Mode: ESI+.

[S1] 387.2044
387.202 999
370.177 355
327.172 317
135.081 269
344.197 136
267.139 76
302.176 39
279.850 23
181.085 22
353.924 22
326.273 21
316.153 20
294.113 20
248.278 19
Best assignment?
Composition C20H27N4O4+; not identified further. Confidence 0.97. RT 3.0 min.
Assigned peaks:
387.202 C20H27N4O4+ precursor
370.177 C20H24N3O4+ (NH3 lost)
344.197 C19H26N3O3+ (HNCO lost)
327.172 C19H23N2O3+ (CH4N2O lost)
302.176 C18H24NO3+ (C2H3N3O lost)
294.113 C18H16NO3+ (C2H11N3O lost)
267.139 C18H19O2+
135.081 C9H11O+

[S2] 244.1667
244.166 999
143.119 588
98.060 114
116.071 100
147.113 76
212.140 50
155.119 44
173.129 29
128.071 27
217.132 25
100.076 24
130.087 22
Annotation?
Formula C11H21N3O3 ([M+H]+), rings plus double bonds: 3. No structure assigned. RT 2.7 min.
Assigned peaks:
244.166 C11H22N3O3+ precursor
212.140 C10H18N3O2+ (CH4O lost)
173.129 C8H17N2O2+ (C3H5NO lost)
155.119 C8H15N2O+ (C3H7NO2 lost)
147.113 C6H15N2O2+ (C5H7NO lost)
143.119 C7H15N2O+
128.071 C6H10NO2+
116.071 C5H10NO2+
100.076 C5H10NO+
98.060 C5H8NO+

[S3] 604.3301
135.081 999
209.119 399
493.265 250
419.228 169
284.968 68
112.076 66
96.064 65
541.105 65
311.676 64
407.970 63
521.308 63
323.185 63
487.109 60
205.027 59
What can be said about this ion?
Composition C36H46NO7+; not identified further. Confidence 0.98. RT 4.0 min.
Assigned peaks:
493.265 C33H35NO3+•
323.185 C18H27O5+
209.119 C12H17O3+
135.081 C9H11O+

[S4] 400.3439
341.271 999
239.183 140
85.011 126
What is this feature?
Composition C23H46NO4+; not identified further. Confidence 0.98. RT 7.4 min.
Assigned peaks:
341.271 C20H37O4+ (C3H9N lost)

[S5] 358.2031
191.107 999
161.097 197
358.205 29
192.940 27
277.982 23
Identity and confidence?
Composition C21H28NO4+; not identified further. Confidence 0.97. RT 4.2 min.
Assigned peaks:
358.205 C21H28NO4+ precursor
191.107 C12H15O2+
161.097 C11H13O+

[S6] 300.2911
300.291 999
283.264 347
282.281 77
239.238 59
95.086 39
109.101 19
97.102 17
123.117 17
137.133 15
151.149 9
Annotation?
Composition C18H38NO2+; not identified further. Confidence 1.00. RT 11.9 min.
Assigned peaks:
300.291 C18H38NO2+ precursor
283.264 C18H35O2+ (NH3 lost)
282.281 C18H36NO+ (H2O lost)
239.238 C16H31O+ (C2H7NO lost)
137.133 C10H17+
123.117 C9H15+
109.101 C8H13+
97.102 C7H13+
95.086 C7H11+

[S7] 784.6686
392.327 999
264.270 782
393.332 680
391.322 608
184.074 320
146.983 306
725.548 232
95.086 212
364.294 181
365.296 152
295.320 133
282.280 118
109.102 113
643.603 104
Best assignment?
hexosylceramide; HexCer 18:1;O2/22:0; C46H89NO8; [M+H]+. Double-bond positions are not determined. RT 23.7 min.
Assigned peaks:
643.603 C43H79O3+
391.322 C25H43O3+
282.280 C18H36NO+
264.270 C18H34N+
109.102 C8H13+
95.086 C7H11+

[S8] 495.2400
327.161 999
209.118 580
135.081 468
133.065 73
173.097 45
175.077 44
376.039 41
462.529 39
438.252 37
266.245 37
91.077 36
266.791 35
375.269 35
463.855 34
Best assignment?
C29H35O7+; most likely C29H34O7 as [M+H]+. No structure assigned. Likely class: Benzene and substituted derivatives. Confidence 0.94. RT 3.2 min.
Assigned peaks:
327.161 C20H23O4+
209.118 C12H17O3+
175.077 C11H11O2+
173.097 C12H13O+
135.081 C9H11O+
133.065 C9H9O+
Candidates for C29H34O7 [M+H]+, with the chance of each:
21% CC(=O)c1ccc(OCC(O)COc2ccc(C(C)(C)c3ccc(OCC(O)CO)cc3)cc2)cc1 (in silico)
79% something else

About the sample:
Species: Homo sapiens
MS platform: LTQ Orbitrap Velos
Study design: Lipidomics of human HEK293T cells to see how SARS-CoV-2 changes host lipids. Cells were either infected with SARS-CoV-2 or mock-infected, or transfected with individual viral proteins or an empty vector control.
Material: cells
Strain: HEK293T
Time: 48 h
Treatment: empty vector control (PLVX)
Title: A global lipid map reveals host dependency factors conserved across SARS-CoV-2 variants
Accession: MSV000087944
